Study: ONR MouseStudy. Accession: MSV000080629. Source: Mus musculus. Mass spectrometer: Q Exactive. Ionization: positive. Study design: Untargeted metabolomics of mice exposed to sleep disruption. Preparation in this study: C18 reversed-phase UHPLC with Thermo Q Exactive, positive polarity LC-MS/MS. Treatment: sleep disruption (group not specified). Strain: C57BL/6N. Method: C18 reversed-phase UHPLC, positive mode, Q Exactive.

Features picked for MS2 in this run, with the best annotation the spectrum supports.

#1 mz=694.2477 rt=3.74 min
383.1492, 999 C22H23O6+
121.0285, 268 C7H5O2+
384.1524, 210
167.0704, 103 C9H11O3+
229.0860, 97 C14H13O3+
368.1259, 95
351.1229, 90 C21H19O5+
291.1006, 67 C19H15O3+
231.1013, 64 C14H15O3+
323.1268, 49 C20H19O4+
107.0492, 44 C7H7O+
263.1065, 41 C18H15O2+
319.0959, 38
352.1281, 33
351.2147, 33
521.1817, 29
308.1037, 26
337.1058, 26
Interpretation: C36H40NO13+; most likely C36H36O13 as [M+NH4]+. No structure assigned.

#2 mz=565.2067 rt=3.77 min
167.0704, 999 C9H11O3+
191.0704, 400 C11H11O3+
137.0598, 312 C8H9O2+
133.0284, 219 C8H5O2+
181.0496, 205 C9H9O4+
352.1300, 195 C21H20O5+•
321.1116, 190 C20H17O4+
338.1136, 161 C20H18O5+•
161.0598, 130 C10H9O2+
131.0491, 123 C9H7O+
337.1063, 114 C20H17O5+
107.0492, 113 C7H7O+
151.0751, 106 C9H11O2+
153.0547, 101 C8H9O3+
353.1366, 97 C21H21O5+
289.0858, 96 C19H13O3+
165.0548, 89 C9H9O3+
168.0737, 89
Interpretation: Composition C31H33O10+; not identified further.

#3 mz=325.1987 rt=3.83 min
325.1991, 999 C18H29O5+ (precursor)
289.1796, 540 C18H25O3+
307.1887, 535 C18H27O4+
133.1012, 508 C10H13+
109.1013, 376 C8H13+
81.0701, 325 C6H9+
107.0856, 279 C8H11+
67.0546, 272 C5H7+
151.1119, 266 C10H15O+
123.0805, 251 C8H11O+
93.0699, 242 C7H9+
95.0855, 239 C7H11+
105.0700, 236 C8H9+
119.0856, 227 C9H11+
151.0754, 227 C9H11O2+
97.0649, 219 C6H9O+
137.0961, 205 C9H13O+
71.0859, 200
Interpretation: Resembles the [M+H-2H2O]+ spectrum of FA 18:2;O3 (m/z 293.2111); the precursor differs by +O2. That gives C18H29O5+. Reads as two more oxygens. Treat the relationship as a lead only.

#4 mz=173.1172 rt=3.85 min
109.1013, 999 C8H13+
67.0546, 732 C5H7+
150.0142, 130
110.1046, 94
173.1178, 93 C9H17O3+ (precursor)
81.0701, 87 C6H9+
83.0857, 80 C6H11+
122.0193, 63
119.0856, 62 C9H11+
95.0855, 56 C7H11+
59.0496, 52 C3H7O+
130.0611, 46
68.0579, 46
155.1067, 43 C9H15O2+
55.0547, 38
91.0543, 35
111.0805, 33
137.0963, 33
Interpretation: Composition C9H17O3+; not identified further.

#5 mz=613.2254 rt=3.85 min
167.0703, 999 C9H11O3+
191.0703, 843 C11H11O3+
181.0495, 675 C9H9O4+
209.0809, 303 C11H13O4+
151.0389, 291 C8H7O3+
161.0599, 158 C10H9O2+
137.0598, 153 C8H9O2+
149.0598, 140 C9H9O2+
177.0547, 138 C10H9O3+
192.0743, 132
131.0493, 108 C9H7O+
173.0599, 106 C11H9O2+
181.0853, 106
263.0912, 105 C14H15O5+
168.0735, 100
195.0649, 100 C10H11O4+
193.0864, 96 C11H13O3+
205.0865, 92 C12H13O3+
Interpretation: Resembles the [M+H]+ spectrum of HDPP-syringaresinol (COc1cc(C(=O)C(CO)Oc2c(OC)cc(C3OCC4C(c5cc(OC)c(O)c(OC)c5)OCC34)cc2OC)cc(OC)c1O, m/z 643.2385); the precursor differs by -CH2O. Ion C32H37O12+, neutral C32H36O12. The scaffold is a hypothesis.

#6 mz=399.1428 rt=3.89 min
367.1177, 999 C21H19O6+
207.0652, 919 C11H11O4+
167.0705, 883 C9H11O3+
167.1068, 859 C10H15O2+
107.0493, 393 C7H7O+
217.0863, 374 C13H13O3+
359.2189, 356
107.0856, 346 C8H11+
245.0808, 334 C14H13O4+
368.1227, 320
399.1436, 318 C22H23O7+ (precursor)
179.0704, 256 C10H11O3+
181.0500, 234 C9H9O4+
192.0777, 229 C11H12O3+•
191.0703, 203 C11H11O3+
119.0495, 201 C8H7O+
91.0545, 176 C7H7+
339.1217, 175 C20H19O5+
Interpretation: Composition C22H23O7+; not identified further.

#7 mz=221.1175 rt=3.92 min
109.0285, 999 C6H5O2+
119.0855, 504 C9H11+
193.1223, 402 C12H17O2+
221.1176, 371 C13H17O3+ (precursor)
161.1326, 362
105.0700, 360 C8H9+
147.1168, 356 C11H15+
157.1013, 339 C12H13+
123.0442, 275 C7H7O2+
175.1119, 264 C12H15O+
91.0543, 240 C7H7+
81.0337, 221 C5H5O+
151.0390, 210 C8H7O3+
81.0701, 209 C6H9+
203.1432, 201
93.0700, 200 C7H9+
133.0649, 195 C9H9O+
165.1275, 185 C11H17O+
Interpretation: Composition C13H17O3+; not identified further.
Chance of each structure for C13H18O4 [M+H-H2O]+: 8-(5-formylfuran-2-yl)octanoic acid, O=Cc1ccc(CCCCCCCC(=O)O)o1 (0.37) | something else (0.63)

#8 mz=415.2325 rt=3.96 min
125.0961, 999 C8H13O+
97.1012, 854 C7H13+
189.1121, 652 C9H17O4+
227.1278, 389 C12H19O4+
415.2334, 325 C21H35O8+ (precursor)
83.0857, 278 C6H11+
107.0856, 248 C8H11+
55.0548, 218 C4H7+
171.1019, 112 C9H15O3+
67.0546, 107 C5H7+
135.0805, 103 C9H11O+
81.0700, 100 C6H9+
79.0544, 92 C6H7+
153.0911, 92 C9H13O2+
126.0995, 87
167.0704, 83 C9H11O3+
93.0698, 82 C7H9+
69.0338, 77 C4H5O+
Interpretation: Composition C21H35O8+; not identified further.

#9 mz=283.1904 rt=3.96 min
265.1798, 999 C16H25O3+
71.0859, 886 C5H11+
99.0805, 880 C6H11O+
247.1692, 827 C16H23O2+
107.0857, 820 C8H11+
81.0701, 770 C6H9+
201.1637, 698 C15H21+
113.0597, 616 C6H9O2+
121.1012, 551 C9H13+
95.0856, 509 C7H11+
69.0702, 503 C5H9+
93.0700, 502 C7H9+
79.0545, 494 C6H7+
153.0911, 451 C9H13O2+
219.1744, 450 C15H23O+
149.0963, 423 C10H13O+
165.0911, 422 C10H13O2+
67.0546, 411 C5H7+
Interpretation: Composition C16H27O4+; not identified further.

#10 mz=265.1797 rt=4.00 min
265.1785, 999 C16H25O3+ (precursor)
81.0701, 704 C6H9+
67.0546, 583 C5H7+
79.0544, 496 C6H7+
95.0856, 472 C7H11+
131.0856, 416 C10H11+
69.0703, 407 C5H9+
247.1691, 395 C16H23O2+
121.1012, 393 C9H13+
93.0700, 386 C7H9+
95.0491, 354 C6H7O+
109.1013, 343 C8H13+
125.0597, 340 C7H9O2+
187.1483, 327 C14H19+
107.0855, 327 C8H11+
107.0492, 326 C7H7O+
145.1014, 295 C11H13+
105.0700, 290 C8H9+
Interpretation: Composition C16H25O3+; not identified further. May be an in-source fragment of 9.

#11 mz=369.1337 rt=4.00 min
337.1068, 999 C20H17O5+
338.1108, 295
369.1336, 215 C21H21O6+ (precursor)
291.1013, 145 C19H15O3+
309.1112, 136 C19H17O4+
209.1151, 120
319.0960, 99 C20H15O4+
281.1368, 94
265.0855, 87 C17H13O3+
139.1095, 64
341.1605, 60
293.0806, 56 C18H13O4+
333.2061, 55
287.1992, 53
269.1893, 51
95.0837, 43
277.2145, 42
294.0879, 40
Interpretation: Composition C21H21O6+; not identified further.

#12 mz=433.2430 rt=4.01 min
227.1279, 999 C12H19O4+
125.0961, 692 C8H13O+
189.1121, 621 C9H17O4+
97.1012, 473 C7H13+
245.1383, 389 C12H21O5+
415.2328, 347 C21H35O8+
262.1798, 170
397.2222, 151 C21H33O7+
171.1016, 150 C9H15O3+
83.0857, 139 C6H11+
228.1313, 136
107.0856, 131 C8H11+
416.2361, 95
55.0547, 91 C4H7+
153.0910, 74 C9H13O2+
211.1329, 74 C12H19O3+
67.0546, 73 C5H7+
135.0804, 73 C9H11O+
Interpretation: Best ion formula, uncertain: C21H37O9+.

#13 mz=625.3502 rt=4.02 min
313.1792, 999 C20H25O3+
185.0962, 695 C13H13O+
314.1826, 208
121.0284, 95 C7H5O2+
267.1740, 80 C19H23O+
186.0995, 75
197.0961, 50 C14H13O+
207.0655, 47 C11H11O4+
211.1116, 45 C15H15O+
181.0495, 40
167.0703, 35
277.1068, 28
179.0699, 23
191.0699, 22
447.3456, 21
Interpretation: Composition C40H49O6+; not identified further.

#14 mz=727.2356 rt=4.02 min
727.2376, 999 C38H40NaO13+ (precursor)
167.0702, 531 C9H11O3+
392.1252, 427
137.0596, 327 C8H9O2+
363.1200, 311 C20H20NaO5+
121.0282, 297 C7H5O2+
393.1302, 247
217.0857, 242 C13H13O3+
377.1002, 237
177.0545, 205 C10H9O3+
140.0678, 203
530.1553, 193
327.1209, 190
161.0594, 190 C10H9O2+
397.2189, 121
351.2145, 110
191.0703, 109 C11H11O3+
369.1349, 96
Interpretation: C38H40NaO13+; most likely C38H40O13 as [M+Na]+. No structure assigned.

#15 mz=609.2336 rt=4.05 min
191.0702, 999 C11H11O3+
167.0703, 907 C9H11O3+
181.0495, 679 C9H9O4+
577.2071, 605 C32H33O10+
161.0598, 301 C10H9O2+
578.2106, 238
192.0765, 201
609.2349, 152 C33H37O11+ (precursor)
131.0492, 146 C9H7O+
173.0598, 128 C11H9O2+
163.0754, 119 C10H11O2+
193.0860, 104 C11H13O3+
175.0753, 100 C11H11O2+
205.0859, 100 C12H13O3+
233.0804, 92 C13H13O4+
281.1716, 89
177.0549, 88 C10H9O3+
133.0649, 86 C9H9O+
Interpretation: Best ion formula, uncertain: C33H37O11+.

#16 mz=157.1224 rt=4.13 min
69.0702, 999 C5H9+
83.0493, 548 C5H7O+
139.1118, 483 C9H15O+
93.0700, 453 C7H9+
97.1012, 426 C7H13+
55.0548, 413 C4H7+
157.1225, 365 C9H17O2+ (precursor)
97.0648, 274 C6H9O+
95.0856, 256 C7H11+
121.1012, 255 C9H13+
79.0545, 235 C6H7+
81.0701, 216 C6H9+
71.0859, 168 C5H11+
67.0546, 143 C5H7+
57.0704, 97 C4H9+
125.0026, 83
99.0804, 76 C6H11O+
57.0340, 71 C3H5O+
Interpretation: C9H17O2+; most likely C9H16O2 as [M+H]+. No structure assigned.

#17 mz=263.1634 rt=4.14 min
123.0441, 999 C7H7O2+
189.1639, 176 C14H21+
133.1012, 162 C10H13+
217.1588, 145 C15H21O+
147.0805, 125 C10H11O+
161.0962, 123 C11H13O+
81.0701, 115 C6H9+
95.0856, 112 C7H11+
67.0546, 112 C5H7+
263.1631, 111 C16H23O3+ (precursor)
147.1169, 106 C11H15+
93.0700, 96 C7H9+
107.0856, 89 C8H11+
135.1168, 84 C10H15+
119.0856, 83 C9H11+
199.1483, 81 C15H19+
69.0703, 80 C5H9+
124.0474, 75
Interpretation: Composition C16H23O3+; not identified further.

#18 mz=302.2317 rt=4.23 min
81.0701, 999 C6H9+
127.0754, 338 C7H11O2+
67.0546, 281 C5H7+
133.1012, 250 C10H13+
145.0861, 248 C7H13O3+
69.0702, 222 C5H9+
137.0598, 209 C8H9O2+
249.1848, 204 C16H25O2+
83.0857, 198 C6H11+
119.0856, 193 C9H11+
95.0856, 186 C7H11+
93.0700, 183 C7H9+
147.1169, 172 C11H15+
151.1119, 169 C10H15O+
79.0545, 164 C6H7+
121.1013, 154 C9H13+
165.0911, 150 C10H13O2+
99.0805, 142 C6H11O+
Interpretation: C16H32NO4+; most likely C16H28O4 as [M+NH4]+. No structure assigned.

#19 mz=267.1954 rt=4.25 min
81.0701, 999 C6H9+
95.0855, 676 C7H11+
67.0546, 672 C5H7+
109.1013, 479 C8H13+
133.1012, 479 C10H13+
69.0702, 472 C5H9+
93.0699, 440 C7H9+
119.0856, 417 C9H11+
147.1168, 395 C11H15+
249.1850, 384 C16H25O2+
79.0545, 379 C6H7+
121.1012, 338 C9H13+
267.1953, 325 C16H27O3+ (precursor)
107.0856, 318 C8H11+
91.0543, 313 C7H7+
151.1117, 308 C10H15O+
105.0698, 305 C8H9+
203.1797, 272 C15H23+
Interpretation: Composition C16H27O3+; not identified further.

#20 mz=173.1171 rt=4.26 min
109.1013, 999 C8H13+
67.0546, 769 C5H7+
173.1176, 106 C9H17O3+ (precursor)
110.1045, 102
150.0143, 89
83.0857, 82 C6H11+
81.0700, 82 C6H9+
119.0856, 63 C9H11+
95.0856, 58 C7H11+
59.0496, 52 C3H7O+
122.0192, 48
155.1067, 46 C9H15O2+
68.0579, 43
130.0611, 43
91.0542, 37
55.0548, 36
111.0805, 35
137.0962, 34
Interpretation: Composition C9H17O3+; not identified further.

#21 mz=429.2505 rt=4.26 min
125.0962, 999 C8H13O+
97.1013, 731 C7H13+
107.0857, 701 C8H11+
121.1012, 696 C9H13+
81.0701, 617 C6H9+
139.1118, 592 C9H15O+
165.0915, 528 C10H13O2+
429.2466, 515 C22H37O8+ (precursor)
189.1122, 510 C9H17O4+
93.0700, 510 C7H9+
227.1276, 498 C12H19O4+
83.0857, 440 C6H11+
95.0857, 410 C7H11+
109.1014, 409 C8H13+
67.0547, 363 C5H7+
203.1271, 347 C10H19O4+
55.0548, 290 C4H7+
153.0914, 289 C9H13O2+
Interpretation: Composition C22H37O8+; not identified further.

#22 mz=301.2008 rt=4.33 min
169.0860, 999 C9H13O3+
151.0755, 640 C9H11O2+
265.1803, 472 C16H25O3+
247.1691, 359 C16H23O2+
141.1274, 331 C9H17O+
123.0805, 322 C8H11O+
95.0856, 308 C7H11+
283.1907, 251 C16H27O4+
67.0546, 250 C5H7+
109.1013, 227 C8H13+
79.0545, 206 C6H7+
219.1747, 206 C15H23O+
107.0855, 206 C8H11+
81.0701, 200 C6H9+
99.0805, 192 C6H11O+
71.0859, 185 C5H11+
117.0698, 175 C9H9+
93.0700, 172 C7H9+
Interpretation: Composition C16H29O5+; not identified further.

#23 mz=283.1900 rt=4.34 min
95.0856, 999 C7H11+
99.0805, 615 C6H11O+
71.0859, 544 C5H11+
81.0701, 473 C6H9+
67.0546, 419 C5H7+
107.0856, 374 C8H11+
265.1799, 369 C16H25O3+
109.1013, 365 C8H13+
169.0860, 352 C9H13O3+
93.0699, 324 C7H9+
121.1012, 313 C9H13+
247.1690, 271 C16H23O2+
79.0545, 265 C6H7+
133.1012, 258 C10H13+
151.0757, 257 C9H11O2+
91.0543, 254 C7H7+
151.1118, 254 C10H15O+
135.1168, 249 C10H15+
Interpretation: Composition C16H27O4+; not identified further. Possibly an in-source product of 22.

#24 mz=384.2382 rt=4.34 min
167.1068, 999 C10H15O2+
107.0855, 329 C8H11+
168.1102, 125
149.0962, 97 C10H13O+
321.2059, 87 C19H29O4+
303.1952, 77 C19H27O3+
331.1903, 70 C20H27O4+
349.2010, 67 C20H29O5+
121.1012, 67 C9H13+
285.1847, 60 C19H25O2+
335.0914, 59
109.1012, 58 C8H13+
95.0856, 55 C7H11+
137.0963, 38
67.0546, 36
275.2007, 34 C18H27O2+
81.0701, 34
93.0701, 33 C7H9+
Interpretation: Level 3: related to the [M+NH4]+ ion of 9-hydroxy-7-(2-hydroxypropan-2-yl)-1,4a-dimethyl-2,3,4,9,10,10a-hexahydrophenanthrene-1-carboxylic acid, CC(C)(O)c1ccc2c(c1)C(O)CC1C(C)(C(=O)O)CCCC21C, with +H2O2 (+34.0055 Da). That gives C20H30O6 ([M+NH4]+). Treat the relationship as a lead only.

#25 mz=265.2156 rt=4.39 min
95.0856, 999 C7H11+
109.1013, 355 C8H13+
67.0547, 323 C5H7+
81.0701, 317 C6H9+
135.1168, 230 C10H15+
93.0700, 197 C7H9+
133.1013, 197 C10H13+
107.0856, 195 C8H11+
147.1170, 171 C11H15+
69.0703, 163 C5H9+
121.1012, 162 C9H13+
229.1953, 138 C17H25+
105.0701, 119 C8H9+
79.0546, 111 C6H7+
119.0856, 106 C9H11+
247.2061, 99 C17H27O+
91.0543, 94 C7H7+
85.0649, 91 C5H9O+
Interpretation: Composition C17H29O2+; not identified further. Likely class: Fatty Acyls.

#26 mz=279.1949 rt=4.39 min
81.0701, 999 C6H9+
95.0856, 968 C7H11+
279.1949, 755 C17H27O3+ (precursor)
67.0546, 690 C5H7+
151.1118, 649 C10H15O+
85.0649, 435 C5H9O+
109.1013, 428 C8H13+
93.0700, 324 C7H9+
95.0492, 314 C6H7O+
163.1120, 310 C11H15O+
107.0856, 280 C8H11+
71.0859, 276 C5H11+
121.1012, 258 C9H13+
261.1849, 257 C17H25O2+
99.0805, 257 C6H11O+
123.1169, 233 C9H15+
135.1168, 216 C10H15+
113.0598, 206 C6H9O2+
Interpretation: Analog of FA 18:4; mass difference +1.9793, +O -CH2. Likely C17H26O3, observed as [M+H]+. The link is tentative.

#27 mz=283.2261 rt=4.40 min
95.0856, 999 C7H11+
109.1013, 293 C8H13+
67.0546, 288 C5H7+
81.0701, 218 C6H9+
135.1169, 178 C10H15+
107.0856, 176 C8H11+
133.1012, 174 C10H13+
229.1953, 162 C17H25+
93.0700, 145 C7H9+
121.1012, 137 C9H13+
147.1168, 125 C11H15+
265.2165, 120 C17H29O2+
163.1484, 109 C12H19+
125.0962, 105 C8H13O+
247.2058, 101 C17H27O+
85.0649, 95 C5H9O+
119.0856, 87 C9H11+
159.1172, 86
Interpretation: Composition C17H31O3+; not identified further.

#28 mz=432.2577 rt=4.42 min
227.1280, 999 C12H19O4+
125.0961, 529 C8H13O+
109.1013, 519 C8H13+
397.2221, 478 C21H33O7+
97.1012, 307 C7H13+
67.0546, 307 C5H7+
107.0857, 297 C8H11+
189.1120, 297 C9H17O4+
153.0910, 264 C9H13O2+
245.1384, 248 C12H21O5+
151.1121, 237 C10H15O+
95.0855, 236 C7H11+
163.1118, 225 C11H15O+
379.2131, 224 C21H31O6+
161.0958, 219 C11H13O+
93.0699, 218 C7H9+
173.1172, 206 C9H17O3+
81.0700, 195 C6H9+
Interpretation: Composition C21H38NO8+; not identified further. This ion alone may not settle the call.

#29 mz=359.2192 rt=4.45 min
359.2201, 999 C20H32NaO4+ (precursor)
189.1121, 636 C9H17O4+
209.1174, 455 C12H17O3+
125.0962, 451 C8H13O+
227.1280, 425 C12H19O4+
99.0805, 399 C6H11O+
307.1902, 394
95.0856, 296 C7H11+
71.0859, 280 C5H11+
97.1013, 262 C7H13+
153.1275, 258 C10H17O+
109.1012, 233 C8H13+
81.0701, 230 C6H9+
107.0856, 228 C8H11+
155.1067, 221 C9H15O2+
323.1973, 215
153.0912, 212 C9H13O2+
181.1222, 206 C11H17O2+
Interpretation: C20H32NaO4+; most likely C20H32O4 as [M+Na]+. No structure assigned.
Chance of each structure for C20H32O4 [M+Na]+: Prostaglandin A1, CCCCCC(O)C=CC1C=CC(=O)C1CCCCCCC(=O)O (0.17) | something else (0.83)
